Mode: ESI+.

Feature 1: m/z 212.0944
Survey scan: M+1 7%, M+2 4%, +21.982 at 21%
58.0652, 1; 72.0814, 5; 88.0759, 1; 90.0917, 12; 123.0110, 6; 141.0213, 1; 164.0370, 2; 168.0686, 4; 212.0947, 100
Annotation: Fragment formulas: 123.0110 C3H7O3S+, 90.0917 C4H12NO+, 72.0814 C4H10N+. The ion is C7H18NO4S+. Likely class: Organic sulfonic acids and derivatives. (p = 1.00). Retention time: 1595 s. CE 35.

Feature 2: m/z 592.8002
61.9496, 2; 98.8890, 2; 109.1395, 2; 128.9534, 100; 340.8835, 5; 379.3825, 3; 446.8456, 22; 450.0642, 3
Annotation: No confident match or formula. Retention time: 1595 s. CE 35.

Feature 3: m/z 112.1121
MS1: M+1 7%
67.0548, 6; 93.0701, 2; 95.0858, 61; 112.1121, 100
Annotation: The ion is C7H14N+. (p = 1.00). Retention time: 1602 s. CE 35.

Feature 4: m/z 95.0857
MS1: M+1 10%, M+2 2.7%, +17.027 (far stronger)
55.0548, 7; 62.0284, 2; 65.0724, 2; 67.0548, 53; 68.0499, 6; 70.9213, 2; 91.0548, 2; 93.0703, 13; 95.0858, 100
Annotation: The ion is C7H11+. (p = 1.00). Retention time: 1609 s. CE 35.

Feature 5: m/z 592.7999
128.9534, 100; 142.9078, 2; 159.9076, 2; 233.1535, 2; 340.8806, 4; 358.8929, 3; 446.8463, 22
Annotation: Unassigned. Retention time: 1619 s. CE 35.

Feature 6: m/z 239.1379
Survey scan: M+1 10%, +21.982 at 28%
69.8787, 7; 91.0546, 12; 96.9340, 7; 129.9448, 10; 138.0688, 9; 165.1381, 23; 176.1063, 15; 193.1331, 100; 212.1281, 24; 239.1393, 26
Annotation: The ion is C12H19N2O3+. (p = 0.98). Retention time: 1619 s. CE 35.
Structure candidates for C12H18N2O3 [M+H]+, most likely first: NCCCNC(Cc1ccc(O)cc1)C(=O)O 5%; O=CNC(CC1=CNC2CCCCC12)C(=O)O 5%; none of these 90%

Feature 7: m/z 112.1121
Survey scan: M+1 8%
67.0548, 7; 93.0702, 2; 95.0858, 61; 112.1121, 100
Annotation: The ion is C7H14N+. (p = 1.00). Retention time: 1625 s. CE 35.

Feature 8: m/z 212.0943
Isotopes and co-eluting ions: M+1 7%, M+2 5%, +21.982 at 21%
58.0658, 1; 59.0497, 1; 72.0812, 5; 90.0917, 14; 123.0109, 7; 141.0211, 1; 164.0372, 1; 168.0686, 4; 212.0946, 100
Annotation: The ion is C7H18NO4S+. Likely class: Organic sulfonic acids and derivatives. (p = 1.00). Retention time: 1629 s. CE 35.

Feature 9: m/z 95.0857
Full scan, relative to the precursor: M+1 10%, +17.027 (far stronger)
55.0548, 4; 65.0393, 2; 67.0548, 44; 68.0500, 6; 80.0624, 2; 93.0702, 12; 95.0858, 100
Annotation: The ion is C7H11+. (p = 1.00). Retention time: 1632 s. CE 35.

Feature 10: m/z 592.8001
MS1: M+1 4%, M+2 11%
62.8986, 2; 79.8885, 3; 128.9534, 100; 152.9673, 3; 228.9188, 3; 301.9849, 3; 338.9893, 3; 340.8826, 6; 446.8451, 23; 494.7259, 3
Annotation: No annotation. Retention time: 1642 s. CE 35.

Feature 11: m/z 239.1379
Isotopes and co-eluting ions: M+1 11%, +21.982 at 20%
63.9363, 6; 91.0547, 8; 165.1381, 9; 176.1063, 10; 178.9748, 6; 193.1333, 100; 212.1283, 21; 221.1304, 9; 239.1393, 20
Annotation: Peaks explained: 212.1283 C11H18NO3+, 193.1333 C11H17N2O+, 176.1063 C11H14NO+. The ion is C12H19N2O3+. Likely class: Carboxylic acids and derivatives. (p = 0.98). Retention time: 1643 s. CE 35.
Structure candidates for C12H18N2O3 [M+H]+, most likely first: O=C(O)C1C2CNCC(C2)C2CCCC(=O)N21 4%; 2-amino-6-(2-formyl-5-methylpyrrol-1-yl)hexanoic acid, Cc1ccc(C=O)n1CCCCC(N)C(=O)O (in silico) 4%; O=C(O)C1CC2(CN1)CC1(CCCC1)NC2=O 3%; none of these 89%

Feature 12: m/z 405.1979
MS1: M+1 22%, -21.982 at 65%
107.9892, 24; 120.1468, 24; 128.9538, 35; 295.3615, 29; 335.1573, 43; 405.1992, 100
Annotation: No confident match or formula. Retention time: 1643 s. CE 35.

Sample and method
Sample origin: Mus musculus
MS platform: Thermo Q Exactive Orbitrap
This injection: method: HILIC, polarity switching, 13C-glucose tracing; genotype: wild type; material: placenta; chromatography: HILIC; SeQuant ZIC-HILIC (150 x 2.1mm,5um)
Study: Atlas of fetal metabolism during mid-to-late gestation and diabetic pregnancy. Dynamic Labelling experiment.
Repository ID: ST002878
